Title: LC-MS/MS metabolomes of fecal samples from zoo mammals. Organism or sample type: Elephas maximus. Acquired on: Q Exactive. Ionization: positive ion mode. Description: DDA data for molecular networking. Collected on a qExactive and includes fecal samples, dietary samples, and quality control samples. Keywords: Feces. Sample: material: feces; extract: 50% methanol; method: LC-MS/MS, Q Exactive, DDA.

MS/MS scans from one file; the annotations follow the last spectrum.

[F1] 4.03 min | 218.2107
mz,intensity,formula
156.175,100,C10H22N+
218.211,95,C12H28NO2+ precursor
149.012,34,
177.007,23,
131.002,12,
81.000,7,
167.023,7,
195.018,4,
195.072,4,
[F2] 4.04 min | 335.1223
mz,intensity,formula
69.070,100,C5H9+
150.055,98,C8H8NO2+
218.117,53,C13H16NO2+
246.112,34,C14H16NO3+
335.118,30,
317.113,29,C16H17N2O5+
97.065,22,C6H9O+
202.122,18,C13H16NO+
166.050,17,C8H8NO3+
228.101,16,C14H14NO2+
299.102,14,C16H15N2O4+
174.128,13,C12H16N+
190.122,11,C12H16NO+
287.103,10,C15H15N2O4+
271.108,10,C15H15N2O3+
289.117,9,
140.071,8,C7H10NO2+
272.091,6,C15H14NO4+
216.102,5,C13H14NO2+
138.055,4,C7H8NO2+
168.066,4,C8H10NO3+
255.112,4,C15H15N2O2+
234.112,4,C13H16NO3+
[F3] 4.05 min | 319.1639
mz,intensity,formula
148.076,100,C9H10NO+
166.086,94,C9H12NO2+
194.081,57,C10H12NO3+
273.160,24,C16H21N2O2+
231.149,7,C14H19N2O+
259.144,5,C15H19N2O2+
88.076,4,C4H10NO+
[F4] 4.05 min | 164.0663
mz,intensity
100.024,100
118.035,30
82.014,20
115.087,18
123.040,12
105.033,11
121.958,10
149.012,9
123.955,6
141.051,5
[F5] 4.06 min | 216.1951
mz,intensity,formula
198.185,100,C12H24NO+
216.196,55,C12H26NO2+ precursor
151.938,21,
133.927,13,
100.076,10,C5H10NO+
193.076,9,
152.965,4,
[F6] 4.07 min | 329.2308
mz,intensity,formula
125.096,100,C8H13O+
275.200,89,C18H27O2+
123.080,76,C8H11O+
81.070,76,C6H9+
147.117,57,C11H15+
107.086,57,C8H11+
95.085,55,C7H11+
99.080,54,C6H11O+
133.101,50,C10H13+
109.065,48,C7H9O+
71.049,46,C4H7O+
127.076,46,C7H11O2+
121.101,45,C9H13+
119.086,44,C9H11+
145.101,41,C11H13+
189.127,40,
93.070,40,C7H9+
69.070,40,C5H9+
293.211,39,C18H29O3+
163.112,38,C11H15O+
159.117,38,C12H15+
105.070,36,C8H9+
161.132,36,C12H17+
109.101,36,C8H13+
131.086,35,C10H11+
111.080,32,C7H11O+
135.117,31,C10H15+
221.154,30,
171.117,29,C13H15+
83.085,29,C6H11+
97.065,29,C6H9O+
67.054,29,C5H7+
173.133,28,C13H17+
207.138,27,
95.049,27,C6H7O+
149.096,27,C10H13O+
[F7] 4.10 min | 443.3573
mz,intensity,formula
426.332,100,C23H44N3O4+
214.191,27,C11H24N3O+
408.321,17,C23H42N3O3+
383.326,13,C22H43N2O3+
443.358,10,C23H47N4O4+ precursor
400.353,9,C22H46N3O3+
100.112,6,C6H14N+
329.279,6,C18H37N2O3+
183.149,4,C10H19N2O+
[F8] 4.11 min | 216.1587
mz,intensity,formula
198.149,100,C11H20NO2+
151.938,29,
135.117,22,C10H15+
152.143,21,C10H18N+
153.127,16,C10H17O+
133.927,16,
198.185,14,
193.077,13,
170.154,11,C10H20NO+
180.138,9,C11H18NO+
97.065,6,C6H9O+
163.112,6,C11H15O+
69.070,6,C5H9+
152.964,5,
152.071,5,
150.966,4,
199.133,4,C11H19O3+
[F9] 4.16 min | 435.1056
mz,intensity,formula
417.096,100,C24H17O7+
107.049,80,C7H7O+
323.054,44,C18H11O6+
399.086,27,C24H15O6+
311.054,22,C17H11O6+
435.106,10,C24H19O8+ precursor
[F10] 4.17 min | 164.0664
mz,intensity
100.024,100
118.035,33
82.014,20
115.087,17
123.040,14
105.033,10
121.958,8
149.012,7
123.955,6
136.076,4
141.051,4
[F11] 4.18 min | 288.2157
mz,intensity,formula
224.201,100,C14H26NO+
242.211,87,C14H28NO2+
[F12] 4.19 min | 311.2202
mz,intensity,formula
125.096,100,C8H13O+
275.200,83,C18H27O2+
99.080,50,C6H11O+
81.070,40,C6H9+
293.210,35,C18H29O3+
133.101,35,C10H13+
107.086,33,C8H11+
95.085,32,C7H11+
121.101,30,C9H13+
119.086,28,C9H11+
147.117,28,C11H15+
109.101,25,C8H13+
93.070,25,C7H9+
109.065,23,C7H9O+
221.154,23,C14H21O2+
83.086,22,C6H11+
111.081,22,C7H11O+
57.034,22,C3H5O+
127.075,21,C7H11O2+
257.189,20,
105.070,19,C8H9+
59.049,19,C3H7O+
145.101,19,C11H13+
163.112,19,C11H15O+
149.096,19,C10H13O+
161.133,18,C12H17+
185.132,17,
159.117,17,C12H15+
173.133,16,
131.085,16,C10H11+
69.070,16,C5H9+
137.096,16,C9H13O+
67.054,15,C5H7+
97.101,15,C7H13+
149.133,15,C11H17+
135.117,15,C10H15+
[F13] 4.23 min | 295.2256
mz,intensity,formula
277.216,100,C18H29O2+
135.117,45,C10H15+
107.085,32,C8H11+
95.085,31,C7H11+
149.132,30,C11H17+
121.101,27,C9H13+
81.070,26,C6H9+
259.205,25,C18H27O+
93.070,21,C7H9+
147.117,20,C11H15+
109.101,18,C8H13+
67.054,14,C5H7+
133.101,13,C10H13+
241.195,12,C18H25+
161.132,12,C12H17+
119.086,12,C9H11+
221.154,11,C14H21O2+
69.070,11,C5H9+
187.148,10,
105.070,9,C8H9+
83.086,9,C6H11+
151.112,9,C10H15O+
165.128,8,C11H17O+
85.065,8,C5H9O+
79.054,8,C6H7+
145.101,8,C11H13+
185.133,8,
131.085,7,C10H11+
109.065,7,C7H9O+
163.149,6,C12H19+
123.117,6,C9H15+
159.118,6,C12H15+
123.080,4,C8H11O+
177.127,4,C12H17O+
[F14] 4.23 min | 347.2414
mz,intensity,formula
275.200,100,C18H27O2+
125.096,99,C8H13O+
293.211,48,C18H29O3+
81.070,45,C6H9+
147.117,42,C11H15+
207.138,40,
95.085,38,C7H11+
69.070,37,C5H9+
99.080,34,C6H11O+
121.101,33,C9H13+
123.081,33,C8H11O+
107.085,32,C8H11+
133.101,31,C10H13+
109.101,31,C8H13+
93.070,30,C7H9+
145.101,28,C11H13+
109.065,26,C7H9O+
189.127,25,C13H17O+
105.070,25,C8H9+
127.075,25,C7H11O2+
237.148,25,
161.133,24,C12H17+
95.049,24,C6H7O+
111.080,23,C7H11O+
119.086,23,C9H11+
159.117,21,C12H15+
83.086,21,C6H11+
155.107,21,C9H15O2+
149.096,20,C10H13O+
67.054,20,C5H7+
257.190,19,C18H25O+
225.148,18,
97.065,18,C6H9O+
137.096,18,C9H13O+
135.117,17,C10H15+
71.049,17,C4H7O+
[F15] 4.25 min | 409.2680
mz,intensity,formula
409.268,100,C22H37N2O5+ precursor
353.243,87,C19H33N2O4+
230.190,24,C16H24N+
293.222,21,C17H29N2O2+
279.170,19,C15H23N2O3+
335.232,15,C19H31N2O3+
265.155,15,C14H21N2O3+
130.086,14,C6H12NO2+
223.143,14,C12H19N2O2+
84.081,14,C5H10N+
349.248,13,C20H33N2O3+
364.247,13,
391.257,12,
262.180,10,C16H24NO2+
206.153,8,
317.221,7,C19H29N2O2+
363.263,6,C21H35N2O3+
373.249,6,C22H33N2O3+
110.096,5,C7H12N+
[F16] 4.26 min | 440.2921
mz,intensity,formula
440.293,100,C23H42N3O3S+ precursor
422.283,25,C23H40N3O2S+
197.165,21,C11H21N2O+
114.091,16,C6H12NO+
388.296,5,C23H38N3O2+
381.258,5,C21H37N2O2S+
112.076,4,C6H10NO+
315.134,4,
84.081,4,C5H10N+
70.065,3,C4H8N+
199.180,3,C11H23N2O+
399.147,2,
310.183,2,C17H28NO2S+
232.206,2,C16H26N+
327.209,2,
329.259,2,C21H33N2O+
292.172,2,C17H26NOS+
363.245,2,C21H35N2OS+
137.096,2,C9H13O+
266.194,1,C16H28NS+
[F17] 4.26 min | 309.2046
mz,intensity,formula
291.195,100,C18H27O3+
123.080,79,C8H11O+
81.070,68,C6H9+
273.184,49,
109.065,44,C7H9O+
125.096,42,C8H13O+
99.080,41,C6H11O+
149.096,36,C10H13O+
121.101,33,C9H13+
93.070,32,C7H9+
107.085,32,C8H11+
95.086,28,C7H11+
133.101,27,C10H13+
161.096,26,C11H13O+
95.049,25,C6H7O+
119.085,25,C9H11+
127.075,25,C7H11O2+
109.101,25,C8H13+
163.111,24,C11H15O+
97.101,24,C7H13+
57.034,24,C3H5O+
121.065,23,C8H9O+
135.080,23,C9H11O+
145.101,22,C11H13+
97.065,21,C6H9O+
59.049,20,
83.085,20,C6H11+
135.117,20,C10H15+
67.054,20,C5H7+
137.096,20,C9H13O+
105.070,20,C8H9+
131.085,18,C10H11+
217.158,17,
69.070,16,C5H9+
177.127,15,C12H17O+
79.054,15,C6H7+
[F18] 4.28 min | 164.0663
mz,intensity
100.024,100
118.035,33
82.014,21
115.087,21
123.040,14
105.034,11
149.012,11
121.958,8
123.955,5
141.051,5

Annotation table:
F1 (218.2107): C12H28NO2+; most likely C12H27NO2 as [M+H]+. No structure assigned. Likely class: Organonitrogen compounds.
Possible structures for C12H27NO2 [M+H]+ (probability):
  2-[2-(octylamino)ethoxy]ethanol, CCCCCCCCNCCOCCO, p=0.29
  other, p=0.71
F2 (335.1223): The ion is C16H19N2O6+. Confidence 0.95.
F3 (319.1639): C17H23N2O4+; most likely C17H22N2O4 as [M+H]+. No structure assigned.
F4 (164.0663): No annotation.
F5 (216.1951): C12H26NO2+; most likely C12H25NO2 as [M+H]+. No structure assigned.
F6 (329.2308): The ion is C18H33O5+.
F7 (443.3573): The ion is C23H47N4O4+. Confidence 0.98.
F8 (216.1587): C11H22NO3+; most likely C11H21NO3 as [M+H]+. No structure assigned. Confidence 0.91.
Possible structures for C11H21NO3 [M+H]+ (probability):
  11-amino-11-oxoundecanoic acid, NC(=O)CCCCCCCCCC(=O)O (in silico), p=0.12
  other, p=0.88
F9 (435.1056): The ion is C24H19O8+. Confidence 1.00.
F10 (164.0664): No confident match or formula.
F11 (288.2157): The ion is C15H30NO4+. Likely class: Carboxylic acids and derivatives.
F12 (311.2202): The ion is C18H31O4+. Confidence 1.00.
F13 (295.2256): The ion is C18H31O3+. Confidence 1.00.
F14 (347.2414): C18H35O6+; most likely C18H34O6 as [M+H]+. No structure assigned. Confidence 0.92.
F15 (409.2680): C22H37N2O5+; most likely C22H36N2O5 as [M+H]+. No structure assigned. Confidence 0.82.
F16 (440.2921): The ion is C23H42N3O3S+. Confidence 0.90.
F17 (309.2046): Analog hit: FA 18:3;O2 | [M+H-H2O]+ | delta +15.9949 | +O. That gives C18H29O4+. The scaffold is a hypothesis.
F18 (164.0663): Unassigned.
